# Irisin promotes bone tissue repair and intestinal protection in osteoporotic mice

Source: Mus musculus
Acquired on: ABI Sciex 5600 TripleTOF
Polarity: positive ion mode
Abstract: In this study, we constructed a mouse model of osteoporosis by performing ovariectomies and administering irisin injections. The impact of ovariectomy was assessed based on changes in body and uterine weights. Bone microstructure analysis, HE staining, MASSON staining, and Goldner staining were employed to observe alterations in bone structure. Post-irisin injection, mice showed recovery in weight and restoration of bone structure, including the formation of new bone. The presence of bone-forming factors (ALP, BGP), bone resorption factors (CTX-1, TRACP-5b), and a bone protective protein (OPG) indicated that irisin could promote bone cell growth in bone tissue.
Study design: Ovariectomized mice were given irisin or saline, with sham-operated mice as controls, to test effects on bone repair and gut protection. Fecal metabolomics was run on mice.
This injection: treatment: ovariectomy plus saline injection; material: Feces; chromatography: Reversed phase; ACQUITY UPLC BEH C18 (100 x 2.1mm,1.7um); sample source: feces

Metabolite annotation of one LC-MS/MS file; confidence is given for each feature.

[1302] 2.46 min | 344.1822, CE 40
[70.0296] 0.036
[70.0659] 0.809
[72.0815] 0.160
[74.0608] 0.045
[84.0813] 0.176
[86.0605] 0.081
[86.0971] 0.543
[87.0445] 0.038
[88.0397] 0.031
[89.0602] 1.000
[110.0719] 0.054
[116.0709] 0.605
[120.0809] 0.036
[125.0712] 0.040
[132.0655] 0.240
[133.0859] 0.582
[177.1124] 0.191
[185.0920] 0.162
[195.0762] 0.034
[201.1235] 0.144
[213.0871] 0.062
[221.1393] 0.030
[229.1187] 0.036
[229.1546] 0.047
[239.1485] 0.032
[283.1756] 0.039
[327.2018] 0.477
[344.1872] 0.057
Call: Ion C15H26N3O6+, likely [M+H]+ of C15H25N3O6; structure open.
Peaks: 229.1546 = C11H21N2O3+ | 213.0871 = C9H13N2O4+ | 201.1235 = C9H17N2O3+ | 185.0920 = C8H13N2O3+ | 177.1124 = C8H17O4+ | 133.0859 = C6H13O3+ | 132.0655 = C5H10NO3+ | 125.0712 = C6H9N2O+ | 116.0709 = C5H10NO2+ | 110.0719 = C5H8N3+ | 89.0602 = C4H9O2+ | 86.0971 = C5H12N+ | 86.0605 = C4H8NO+ | 84.0813 = C5H10N+ | 74.0608 = C3H8NO+ | 72.0815 = C4H10N+ | 70.0659 = C4H8N+

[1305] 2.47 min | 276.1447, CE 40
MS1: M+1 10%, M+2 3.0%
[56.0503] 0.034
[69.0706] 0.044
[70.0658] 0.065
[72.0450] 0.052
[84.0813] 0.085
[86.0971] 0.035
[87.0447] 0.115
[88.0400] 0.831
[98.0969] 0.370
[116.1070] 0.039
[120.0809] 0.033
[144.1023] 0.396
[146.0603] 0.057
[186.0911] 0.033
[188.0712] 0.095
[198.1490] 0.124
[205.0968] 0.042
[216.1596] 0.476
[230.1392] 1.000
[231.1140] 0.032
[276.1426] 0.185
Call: Ion C12H22NO6+, likely [M+H]+ of C12H21NO6; structure open. Class: Carboxylic acids and derivatives.
Peaks: 276.1426 = precursor | 230.1392 = C11H20NO4+ | 198.1490 = C11H20NO2+ | 188.0712 = C11H10NO2+ | 146.0603 = C9H8NO+ | 144.1023 = C7H14NO2+ | 98.0969 = C6H12N+ | 88.0400 = C3H6NO2+ | 87.0447 = C4H7O2+ | 84.0813 = C5H10N+ | 72.0450 = C3H6NO+ | 70.0658 = C4H8N+ | 69.0706 = C5H9+

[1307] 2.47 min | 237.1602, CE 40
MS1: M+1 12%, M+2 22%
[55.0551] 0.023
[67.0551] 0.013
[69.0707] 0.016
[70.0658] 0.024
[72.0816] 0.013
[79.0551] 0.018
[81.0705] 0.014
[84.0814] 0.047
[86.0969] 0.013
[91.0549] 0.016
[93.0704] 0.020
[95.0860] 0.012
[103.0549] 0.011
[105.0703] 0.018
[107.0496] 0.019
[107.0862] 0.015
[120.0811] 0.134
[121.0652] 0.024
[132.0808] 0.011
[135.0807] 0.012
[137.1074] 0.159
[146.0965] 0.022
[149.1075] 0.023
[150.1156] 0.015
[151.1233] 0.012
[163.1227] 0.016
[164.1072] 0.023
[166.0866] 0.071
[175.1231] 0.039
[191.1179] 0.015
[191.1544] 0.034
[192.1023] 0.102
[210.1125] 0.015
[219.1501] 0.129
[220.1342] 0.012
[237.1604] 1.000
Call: Ion formula C13H21N2O2+; adduct and structure open.
Peaks: 237.1604 = precursor | 220.1342 = C13H18NO2+ | 219.1501 = C13H19N2O+ | 192.1023 = C11H14NO2+ | 191.1544 = C12H19N2+ | 191.1179 = C11H15N2O+ | 175.1231 = C11H15N2+ | 166.0866 = C9H12NO2+ | 164.1072 = C10H14NO+ | 163.1227 = C10H15N2+ | 151.1233 = C9H15N2+ | 149.1075 = C9H13N2+ | 146.0965 = C10H12N+ | 137.1074 = C8H13N2+ | 135.0807 = C9H11O+ | 132.0808 = C9H10N+ | 121.0652 = C8H9O+ | 120.0811 = C8H10N+ | 107.0862 = C8H11+ | 107.0496 = C7H7O+ | 105.0703 = C8H9+ | 103.0549 = C8H7+ | 95.0860 = C7H11+ | 93.0704 = C7H9+ | 91.0549 = C7H7+ | 86.0969 = C5H12N+ | 84.0814 = C5H10N+ | 81.0705 = C6H9+ | 79.0551 = C6H7+ | 72.0816 = C4H10N+ | 70.0658 = C4H8N+ | 69.0707 = C5H9+ | 67.0551 = C5H7+ | 55.0551 = C4H7+

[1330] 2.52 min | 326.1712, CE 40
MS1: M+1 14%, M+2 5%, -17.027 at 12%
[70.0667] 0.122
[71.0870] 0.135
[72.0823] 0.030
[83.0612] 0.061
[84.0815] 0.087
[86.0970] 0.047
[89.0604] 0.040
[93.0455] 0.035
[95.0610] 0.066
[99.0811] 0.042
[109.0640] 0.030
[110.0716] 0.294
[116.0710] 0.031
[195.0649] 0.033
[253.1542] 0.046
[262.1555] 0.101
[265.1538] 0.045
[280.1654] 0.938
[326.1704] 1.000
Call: Best ion formula, uncertain: C15H24N3O5+. This ion alone may not settle the call.
Peaks: 326.1704 = precursor | 280.1654 = C14H22N3O3+ | 262.1555 = C14H20N3O2+ | 110.0716 = C5H8N3+ | 99.0811 = C6H11O+ | 95.0610 = C5H7N2+ | 89.0604 = C4H9O2+ | 86.0970 = C5H12N+ | 84.0815 = C5H10N+ | 83.0612 = C4H7N2+

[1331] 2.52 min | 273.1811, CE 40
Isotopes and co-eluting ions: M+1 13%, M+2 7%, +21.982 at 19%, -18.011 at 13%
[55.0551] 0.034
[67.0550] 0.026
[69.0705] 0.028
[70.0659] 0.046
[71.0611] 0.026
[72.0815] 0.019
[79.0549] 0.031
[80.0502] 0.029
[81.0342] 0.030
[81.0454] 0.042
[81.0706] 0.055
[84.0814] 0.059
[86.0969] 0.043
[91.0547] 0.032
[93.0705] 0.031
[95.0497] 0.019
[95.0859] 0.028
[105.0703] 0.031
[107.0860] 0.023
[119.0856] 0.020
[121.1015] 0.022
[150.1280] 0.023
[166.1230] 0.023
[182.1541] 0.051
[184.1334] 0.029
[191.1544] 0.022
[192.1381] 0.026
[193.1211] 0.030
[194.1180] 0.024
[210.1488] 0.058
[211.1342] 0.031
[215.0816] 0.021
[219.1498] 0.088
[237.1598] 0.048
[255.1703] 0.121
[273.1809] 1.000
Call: Best ion formula, uncertain: C13H25N2O4+.
Peaks: 273.1809 = precursor | 255.1703 = C13H23N2O3+ | 237.1598 = C13H21N2O2+ | 219.1498 = C13H19N2O+ | 211.1342 = C12H19O3+ | 210.1488 = C12H20NO2+ | 194.1180 = C11H16NO2+ | 192.1381 = C12H18NO+ | 191.1544 = C12H19N2+ | 184.1334 = C10H18NO2+ | 182.1541 = C11H20NO+ | 166.1230 = C10H16NO+ | 150.1280 = C10H16N+ | 121.1015 = C9H13+ | 119.0856 = C9H11+ | 107.0860 = C8H11+ | 105.0703 = C8H9+ | 95.0859 = C7H11+ | 95.0497 = C6H7O+ | 93.0705 = C7H9+ | 91.0547 = C7H7+ | 86.0969 = C5H12N+ | 84.0814 = C5H10N+ | 81.0706 = C6H9+ | 81.0454 = C4H5N2+ | 81.0342 = C5H5O+ | 80.0502 = C5H6N+ | 79.0549 = C6H7+ | 72.0815 = C4H10N+ | 71.0611 = C3H7N2+ | 70.0659 = C4H8N+ | 69.0705 = C5H9+ | 67.0550 = C5H7+ | 55.0551 = C4H7+

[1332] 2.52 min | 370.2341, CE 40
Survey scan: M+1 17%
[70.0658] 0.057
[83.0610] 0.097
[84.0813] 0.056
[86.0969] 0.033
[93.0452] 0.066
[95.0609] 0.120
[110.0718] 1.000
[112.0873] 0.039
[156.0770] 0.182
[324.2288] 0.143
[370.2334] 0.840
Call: Best ion formula, uncertain: C18H32N3O5+. Class: Carboxylic acids and derivatives.
Peaks: 370.2334 = precursor | 324.2288 = C17H30N3O3+ | 156.0770 = C6H10N3O2+ | 110.0718 = C5H8N3+ | 95.0609 = C5H7N2+ | 93.0452 = C5H5N2+ | 84.0813 = C5H10N+ | 83.0610 = C4H7N2+ | 70.0658 = C4H8N+

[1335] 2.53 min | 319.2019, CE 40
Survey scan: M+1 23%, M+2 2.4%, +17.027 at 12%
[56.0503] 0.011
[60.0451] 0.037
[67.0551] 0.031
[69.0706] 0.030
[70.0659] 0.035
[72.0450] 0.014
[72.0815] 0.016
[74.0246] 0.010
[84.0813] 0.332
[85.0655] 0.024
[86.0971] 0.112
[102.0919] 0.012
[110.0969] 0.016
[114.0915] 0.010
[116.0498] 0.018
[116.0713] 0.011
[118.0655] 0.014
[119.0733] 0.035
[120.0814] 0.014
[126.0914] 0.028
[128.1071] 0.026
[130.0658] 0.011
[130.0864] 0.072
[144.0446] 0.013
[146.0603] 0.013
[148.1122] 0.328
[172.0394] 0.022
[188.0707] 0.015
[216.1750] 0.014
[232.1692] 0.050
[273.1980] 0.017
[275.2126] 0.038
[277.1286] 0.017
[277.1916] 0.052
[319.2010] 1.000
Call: Best formula C18H26N2O3 as [M+H]+; not identified further.
Peaks: 319.2010 = precursor | 277.1916 = C16H25N2O2+ | 275.2126 = C17H27N2O+ | 273.1980 = C17H25N2O+ | 216.1750 = C15H22N+ | 188.0707 = C11H10NO2+ | 172.0394 = C10H6NO2+ | 148.1122 = C10H14N+ | 146.0603 = C9H8NO+ | 130.0864 = C6H12NO2+ | 128.1071 = C7H14NO+ | 126.0914 = C7H12NO+ | 120.0814 = C8H10N+ | 119.0733 = C8H9N+• | 118.0655 = C8H8N+ | 116.0498 = C8H6N+ | 110.0969 = C7H12N+ | 86.0971 = C5H12N+ | 85.0655 = C5H9O+ | 84.0813 = C5H10N+ | 72.0815 = C4H10N+ | 72.0450 = C3H6NO+ | 70.0659 = C4H8N+ | 69.0706 = C5H9+ | 67.0551 = C5H7+ | 60.0451 = C2H6NO+

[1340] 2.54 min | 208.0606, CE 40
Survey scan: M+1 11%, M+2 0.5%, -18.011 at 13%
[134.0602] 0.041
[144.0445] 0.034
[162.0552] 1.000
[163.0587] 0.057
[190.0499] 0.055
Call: Ion C10H10NO4+, likely [M+H]+ of C10H9NO4; structure open.
Peaks: 190.0499 = C10H8NO3+ | 162.0552 = C9H8NO2+ | 134.0602 = C8H8NO+
Possible structures for C10H9NO4 [M+H]+ (probability): 0.08 2-(6-hydroxy-2-oxo-1,3-dihydroindol-3-yl)acetic acid, O=C(O)CC1C(=O)Nc2cc(O)ccc21 | 0.07 2-(7-hydroxy-2-oxo-1,3-dihydroindol-3-yl)acetic acid, O=C(O)CC1C(=O)Nc2c(O)cccc21 | 0.05 2-(5-hydroxy-2-oxo-1,3-dihydroindol-3-yl)acetic acid, O=C(O)CC1C(=O)Nc2ccc(O)cc21 (in silico) | 0.80 something else

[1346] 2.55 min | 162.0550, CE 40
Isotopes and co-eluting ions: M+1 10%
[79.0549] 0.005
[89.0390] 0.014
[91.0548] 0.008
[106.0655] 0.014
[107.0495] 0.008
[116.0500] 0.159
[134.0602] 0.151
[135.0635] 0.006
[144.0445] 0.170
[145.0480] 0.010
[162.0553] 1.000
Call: Ion formula C9H8NO2+; adduct and structure open. Class: Quinolines and derivatives. Possibly formed in the source.
Peaks: 162.0553 = precursor | 144.0445 = C9H6NO+ | 134.0602 = C8H8NO+ | 116.0500 = C8H6N+ | 107.0495 = C7H7O+ | 106.0655 = C7H8N+ | 91.0548 = C7H7+ | 89.0390 = C7H5+

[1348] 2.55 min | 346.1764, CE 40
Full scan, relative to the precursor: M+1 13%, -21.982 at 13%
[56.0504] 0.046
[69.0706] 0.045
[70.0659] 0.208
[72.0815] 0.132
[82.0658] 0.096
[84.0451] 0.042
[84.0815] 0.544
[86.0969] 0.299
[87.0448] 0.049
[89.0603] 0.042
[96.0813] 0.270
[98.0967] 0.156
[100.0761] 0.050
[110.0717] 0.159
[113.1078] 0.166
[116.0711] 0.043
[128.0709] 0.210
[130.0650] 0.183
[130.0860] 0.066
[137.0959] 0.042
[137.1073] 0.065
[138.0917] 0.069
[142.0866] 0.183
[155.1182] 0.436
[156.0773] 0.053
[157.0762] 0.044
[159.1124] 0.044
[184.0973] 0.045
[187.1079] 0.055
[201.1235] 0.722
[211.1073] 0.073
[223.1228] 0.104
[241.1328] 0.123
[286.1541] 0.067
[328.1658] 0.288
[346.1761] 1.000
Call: Best ion formula, uncertain: C18H24N3O4+.
Peaks: 346.1761 = precursor | 328.1658 = C18H22N3O3+ | 241.1328 = C12H19NO4+• | 223.1228 = C15H15N2+ | 201.1235 = C9H17N2O3+ | 187.1079 = C8H15N2O3+ | 184.0973 = C9H14NO3+ | 159.1124 = C7H15N2O2+ | 157.0762 = C10H9N2+ | 156.0773 = C6H10N3O2+ | 155.1182 = C8H15N2O+ | 142.0866 = C7H12NO2+ | 138.0917 = C8H12NO+ | 137.1073 = C8H13N2+ | 137.0959 = C9H13O+ | 130.0860 = C6H12NO2+ | 130.0650 = C9H8N+ | 128.0709 = C6H10NO2+ | 116.0711 = C5H10NO2+ | 113.1078 = C6H13N2+ | 110.0717 = C5H8N3+ | 100.0761 = C5H10NO+ | 98.0967 = C6H12N+ | 96.0813 = C6H10N+ | 87.0448 = C4H7O2+ | 86.0969 = C5H12N+ | 84.0815 = C5H10N+ | 84.0451 = C4H6NO+ | 82.0658 = C5H8N+ | 72.0815 = C4H10N+ | 70.0659 = C4H8N+ | 69.0706 = C5H9+ | 56.0504 = C3H6N+
Possible structures for C18H23N3O4 [M+H]+ (probability): 0.16 CC(=O)NC(CCCCNCC(=O)c1c[nH]c2ccccc12)C(=O)O (in silico) | 0.84 something else

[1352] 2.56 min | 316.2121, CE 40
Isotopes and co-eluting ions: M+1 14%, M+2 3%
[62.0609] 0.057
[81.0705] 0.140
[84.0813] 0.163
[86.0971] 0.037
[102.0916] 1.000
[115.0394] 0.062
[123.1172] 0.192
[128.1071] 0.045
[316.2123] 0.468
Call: Ion C16H30NO5+, likely [M+H]+ of C16H29NO5; structure open. Class: Fatty Acyls.
Peaks: 316.2123 = precursor | 128.1071 = C7H14NO+ | 123.1172 = C9H15+ | 115.0394 = C5H7O3+ | 102.0916 = C5H12NO+ | 84.0813 = C5H10N+ | 81.0705 = C6H9+ | 62.0609 = C2H8NO+
Possible structures for C16H29NO5 [M+H]+ (probability): 0.10 COC(=O)CCC(=O)OCCN1C(C)(C)CC(O)CC1(C)C | 0.04 CC1(C)CC(OC(=O)CCCC(=O)O)CC(C)(C)N1CCO (in silico) | 0.04 COC(=O)CCC(=O)OC1CC(C)(C)N(CCO)C(C)(C)C1 (in silico) | 0.82 something else

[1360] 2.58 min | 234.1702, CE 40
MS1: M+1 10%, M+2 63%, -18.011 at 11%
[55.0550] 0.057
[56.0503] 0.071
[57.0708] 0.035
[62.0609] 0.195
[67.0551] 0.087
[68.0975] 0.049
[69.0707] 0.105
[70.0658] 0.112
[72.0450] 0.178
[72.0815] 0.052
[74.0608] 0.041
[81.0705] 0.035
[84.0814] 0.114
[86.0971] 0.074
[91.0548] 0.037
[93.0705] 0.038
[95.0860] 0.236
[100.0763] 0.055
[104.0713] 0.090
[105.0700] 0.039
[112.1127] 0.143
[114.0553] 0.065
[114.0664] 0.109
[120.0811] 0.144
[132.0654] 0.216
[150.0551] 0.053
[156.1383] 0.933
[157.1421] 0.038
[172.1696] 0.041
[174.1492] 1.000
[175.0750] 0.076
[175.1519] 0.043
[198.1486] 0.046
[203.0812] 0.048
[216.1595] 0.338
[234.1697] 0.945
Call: Ion C11H24NO4+, likely [M+H]+ of C11H23NO4; structure open.
Peaks: 234.1697 = precursor | 216.1595 = C11H22NO3+ | 198.1486 = C11H20NO2+ | 174.1492 = C9H20NO2+ | 172.1696 = C10H22NO+ | 156.1383 = C9H18NO+ | 132.0654 = C5H10NO3+ | 120.0811 = C8H10N+ | 114.0553 = C5H8NO2+ | 112.1127 = C7H14N+ | 104.0713 = C4H10NO2+ | 100.0763 = C5H10NO+ | 95.0860 = C7H11+ | 86.0971 = C5H12N+ | 84.0814 = C5H10N+ | 74.0608 = C3H8NO+ | 72.0815 = C4H10N+ | 72.0450 = C3H6NO+ | 70.0658 = C4H8N+ | 69.0707 = C5H9+ | 67.0551 = C5H7+ | 62.0609 = C2H8NO+ | 56.0503 = C3H6N+ | 55.0550 = C4H7+
Possible structures for C11H23NO4 [M+H]+ (probability): 0.11 CCCCCC(O)C(CC(=O)O)NCCO (in silico) | 0.89 something else

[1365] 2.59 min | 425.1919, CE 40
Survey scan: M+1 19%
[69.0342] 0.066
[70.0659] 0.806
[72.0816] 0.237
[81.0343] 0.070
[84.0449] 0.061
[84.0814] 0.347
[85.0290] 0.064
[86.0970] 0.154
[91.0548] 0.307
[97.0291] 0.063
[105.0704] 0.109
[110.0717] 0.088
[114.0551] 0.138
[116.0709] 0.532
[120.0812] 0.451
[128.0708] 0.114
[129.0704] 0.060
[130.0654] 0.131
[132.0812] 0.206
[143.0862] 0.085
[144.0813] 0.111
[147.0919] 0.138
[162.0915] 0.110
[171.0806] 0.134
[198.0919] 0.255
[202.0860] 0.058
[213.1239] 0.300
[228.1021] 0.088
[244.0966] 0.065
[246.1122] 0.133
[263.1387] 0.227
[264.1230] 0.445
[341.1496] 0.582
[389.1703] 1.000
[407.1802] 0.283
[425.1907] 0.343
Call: Ion C20H29N2O8+, likely [M+H]+ of C20H28N2O8; structure open. Class: Carboxylic acids and derivatives.
Peaks: 425.1907 = precursor | 389.1703 = C20H25N2O6+ | 341.1496 = C19H21N2O4+ | 264.1230 = C14H18NO4+ | 246.1122 = C14H16NO3+ | 244.0966 = C14H14NO3+ | 228.1021 = C14H14NO2+ | 213.1239 = C10H17N2O3+ | 198.0919 = C13H12NO+ | 171.0806 = C12H11O+ | 162.0915 = C10H12NO+ | 147.0919 = C9H11N2+ | 144.0813 = C10H10N+ | 143.0862 = C11H11+ | 132.0812 = C9H10N+ | 130.0654 = C9H8N+ | 129.0704 = C10H9+ | 128.0708 = C6H10NO2+ | 120.0812 = C8H10N+ | 116.0709 = C5H10NO2+ | 114.0551 = C5H8NO2+ | 105.0704 = C8H9+ | 97.0291 = C5H5O2+ | 91.0548 = C7H7+ | 86.0970 = C5H12N+ | 85.0290 = C4H5O2+ | 84.0814 = C5H10N+ | 84.0449 = C4H6NO+ | 81.0343 = C5H5O+ | 72.0816 = C4H10N+ | 70.0659 = C4H8N+ | 69.0342 = C4H5O+
Possible structures for C20H28N2O8 [M+H]+ (probability): 0.13 O=C(CNC(Cc1ccccc1)C(=O)N1CCCC1C(=O)O)C(O)C(O)C(O)CO (in silico) | 0.04 O=C(O)C1CCCN1C(=O)C(Cc1ccccc1)NCC1(O)OC(CO)C(O)C1O (in silico) | 0.83 something else

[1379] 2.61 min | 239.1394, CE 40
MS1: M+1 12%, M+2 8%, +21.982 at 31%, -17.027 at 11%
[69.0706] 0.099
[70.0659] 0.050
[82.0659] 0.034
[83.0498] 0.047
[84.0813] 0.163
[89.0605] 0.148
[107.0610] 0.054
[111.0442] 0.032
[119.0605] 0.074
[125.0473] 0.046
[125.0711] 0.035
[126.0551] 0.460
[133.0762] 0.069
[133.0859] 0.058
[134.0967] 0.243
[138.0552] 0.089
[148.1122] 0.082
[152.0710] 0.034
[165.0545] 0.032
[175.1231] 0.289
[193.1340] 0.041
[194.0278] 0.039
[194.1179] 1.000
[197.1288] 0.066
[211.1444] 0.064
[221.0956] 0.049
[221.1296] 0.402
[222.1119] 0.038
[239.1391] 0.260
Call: Ion C12H19N2O3+, likely [M+H]+ of C12H18N2O3; structure open.
Peaks: 239.1391 = precursor | 221.1296 = C12H17N2O2+ | 211.1444 = C11H19N2O2+ | 197.1288 = C10H17N2O2+ | 194.1179 = C11H16NO2+ | 193.1340 = C11H17N2O+ | 175.1231 = C11H15N2+ | 148.1122 = C10H14N+ | 138.0552 = C7H8NO2+ | 134.0967 = C9H12N+ | 133.0762 = C8H9N2+ | 126.0551 = C6H8NO2+ | 119.0605 = C7H7N2+ | 107.0610 = C6H7N2+ | 84.0813 = C5H10N+ | 83.0498 = C5H7O+ | 70.0659 = C4H8N+ | 69.0706 = C5H9+

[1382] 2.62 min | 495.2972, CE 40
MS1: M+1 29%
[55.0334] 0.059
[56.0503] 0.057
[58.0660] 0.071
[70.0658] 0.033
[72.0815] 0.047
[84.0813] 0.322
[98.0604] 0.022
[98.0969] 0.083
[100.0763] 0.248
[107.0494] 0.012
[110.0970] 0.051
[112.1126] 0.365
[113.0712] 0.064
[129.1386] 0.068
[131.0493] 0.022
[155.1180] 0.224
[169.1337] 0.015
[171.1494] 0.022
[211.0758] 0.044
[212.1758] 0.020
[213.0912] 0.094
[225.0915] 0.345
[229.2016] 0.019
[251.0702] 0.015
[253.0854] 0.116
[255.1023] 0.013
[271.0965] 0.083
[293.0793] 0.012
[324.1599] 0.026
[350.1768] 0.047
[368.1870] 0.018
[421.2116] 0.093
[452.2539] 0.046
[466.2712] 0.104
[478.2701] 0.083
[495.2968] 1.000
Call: Ion C28H39N4O4+, likely [M+H]+ of C28H38N4O4; structure open. Class: Macrolactams.
Peaks: 495.2968 = precursor | 478.2701 = C28H36N3O4+ | 466.2712 = C27H36N3O4+ | 452.2539 = C26H34N3O4+ | 368.1870 = C22H26NO4+ | 350.1768 = C22H24NO3+ | 324.1599 = C20H22NO3+ | 253.0854 = C14H11N3O2+• | 225.0915 = C15H13O2+ | 213.0912 = C14H13O2+ | 212.1758 = C11H22N3O+ | 211.0758 = C14H11O2+ | 171.1494 = C9H19N2O+ | 169.1337 = C9H17N2O+ | 155.1180 = C8H15N2O+ | 131.0493 = C9H7O+ | 129.1386 = C7H17N2+ | 113.0712 = C5H9N2O+ | 112.1126 = C7H14N+ | 110.0970 = C7H12N+ | 100.0763 = C5H10NO+ | 98.0969 = C6H12N+ | 98.0604 = C5H8NO+ | 84.0813 = C5H10N+ | 72.0815 = C4H10N+ | 70.0658 = C4H8N+ | 58.0660 = C3H8N+ | 56.0503 = C3H6N+
Possible structures for C28H38N4O4 [M+H]+ (probability): 0.17 O=C1CC2NCCCNCCCCN(CCCN1)C(=O)CCc1ccc(O)c(c1)Oc1ccc2cc1 (in silico) | 0.03 O=C1CC2NCCCNCCCCN(CCCN1)C(=O)C(Cc1ccc(O)cc1)c1cc2ccc1O (in silico) | 0.80 something else

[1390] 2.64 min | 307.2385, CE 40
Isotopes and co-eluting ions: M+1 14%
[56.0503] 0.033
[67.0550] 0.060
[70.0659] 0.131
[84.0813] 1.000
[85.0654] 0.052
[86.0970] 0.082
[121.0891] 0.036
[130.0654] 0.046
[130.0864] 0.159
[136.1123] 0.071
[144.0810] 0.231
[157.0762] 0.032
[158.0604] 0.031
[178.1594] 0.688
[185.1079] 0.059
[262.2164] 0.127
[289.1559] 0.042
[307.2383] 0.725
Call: Ion formula C18H31N2O2+; adduct and structure open. Class: Carboxylic acids and derivatives.
Peaks: 307.2383 = precursor | 262.2164 = C17H28NO+ | 178.1594 = C12H20N+ | 144.0810 = C10H10N+ | 136.1123 = C9H14N+ | 130.0864 = C6H12NO2+ | 130.0654 = C9H8N+ | 86.0970 = C5H12N+ | 85.0654 = C5H9O+ | 84.0813 = C5H10N+ | 70.0659 = C4H8N+ | 67.0550 = C5H7+

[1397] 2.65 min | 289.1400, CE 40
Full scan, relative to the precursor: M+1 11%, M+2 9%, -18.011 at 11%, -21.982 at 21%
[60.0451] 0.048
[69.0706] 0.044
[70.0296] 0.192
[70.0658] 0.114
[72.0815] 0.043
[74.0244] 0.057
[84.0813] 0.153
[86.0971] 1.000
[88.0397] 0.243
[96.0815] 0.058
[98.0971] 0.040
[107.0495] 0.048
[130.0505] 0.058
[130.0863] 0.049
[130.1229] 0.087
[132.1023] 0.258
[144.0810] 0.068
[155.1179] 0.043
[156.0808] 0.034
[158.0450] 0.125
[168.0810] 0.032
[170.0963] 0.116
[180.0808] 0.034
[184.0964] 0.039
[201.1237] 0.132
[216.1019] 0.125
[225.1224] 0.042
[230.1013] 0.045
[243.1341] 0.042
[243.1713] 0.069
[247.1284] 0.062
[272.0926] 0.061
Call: Ion C12H21N2O6+, likely [M+H]+ of C12H20N2O6; structure open. Class: Carboxylic acids and derivatives.
Peaks: 243.1341 = C11H19N2O4+ | 201.1237 = C9H17N2O3+ | 158.0450 = C6H8NO4+ | 155.1179 = C8H15N2O+ | 144.0810 = C10H10N+ | 132.1023 = C6H14NO2+ | 130.1229 = C7H16NO+ | 130.0863 = C6H12NO2+ | 130.0505 = C5H8NO3+ | 107.0495 = C7H7O+ | 98.0971 = C6H12N+ | 96.0815 = C6H10N+ | 88.0397 = C3H6NO2+ | 86.0971 = C5H12N+ | 84.0813 = C5H10N+ | 74.0244 = C2H4NO2+ | 72.0815 = C4H10N+ | 70.0658 = C4H8N+ | 70.0296 = C3H4NO+ | 69.0706 = C5H9+ | 60.0451 = C2H6NO+

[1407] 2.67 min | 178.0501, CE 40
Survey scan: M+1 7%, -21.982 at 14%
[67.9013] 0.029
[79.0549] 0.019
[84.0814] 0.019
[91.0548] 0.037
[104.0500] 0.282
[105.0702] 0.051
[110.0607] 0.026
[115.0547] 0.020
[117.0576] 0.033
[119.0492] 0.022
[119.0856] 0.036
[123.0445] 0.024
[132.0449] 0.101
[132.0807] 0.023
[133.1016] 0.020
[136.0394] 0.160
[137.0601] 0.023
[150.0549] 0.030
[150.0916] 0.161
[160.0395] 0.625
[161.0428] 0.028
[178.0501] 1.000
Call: Ion C9H8NO3+, likely [M+H]+ of C9H7NO3; structure open.
Peaks: 178.0501 = precursor | 160.0395 = C9H6NO2+ | 150.0549 = C8H8NO2+ | 136.0394 = C7H6NO2+ | 132.0449 = C8H6NO+ | 104.0500 = C7H6N+ | 91.0548 = C7H7+
